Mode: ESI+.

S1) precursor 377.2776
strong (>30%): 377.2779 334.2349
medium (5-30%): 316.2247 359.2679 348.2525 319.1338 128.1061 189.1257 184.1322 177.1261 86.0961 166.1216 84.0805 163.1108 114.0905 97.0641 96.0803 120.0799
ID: Likely formula C22H36N2O3 ([M+H]+, ion C22H37N2O3+). Elutes at 205 s.
Annotated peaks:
- m/z 377.2779 C22H37N2O3+ (precursor)
- m/z 359.2679 C22H35N2O2+ (loss of H2O)
- m/z 334.2349 C20H32NO3+ (loss of C2H5N)
- m/z 316.2247 C20H30NO2+ (loss of C2H7NO)
- m/z 189.1257 C13H17O+
- m/z 184.1322 C10H18NO2+
- m/z 177.1261 C12H17O+
- m/z 166.1216 C10H16NO+
- m/z 163.1108 C11H15O+
- m/z 128.1061 C7H14NO+
- m/z 120.0799 C8H10N+
- m/z 114.0905 C6H12NO+
- m/z 97.0641 C6H9O+
- m/z 96.0803 C6H10N+
- m/z 86.0961 C5H12N+
- m/z 84.0805 C5H10N+

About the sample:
Source given for the study: environmental samples
Instrument: Q Exactive
Preparation in this study: Seawater DOM extracted by PPL solid-phase extraction; aerosol samples collected on filters; LC-MS/MS on Q Exactive; 10 uL injection for DOM.
This injection: material: sea spray aerosol; bloom: 2; setting: BEAST 2018 mesocosm experiment; time: time point A
Title: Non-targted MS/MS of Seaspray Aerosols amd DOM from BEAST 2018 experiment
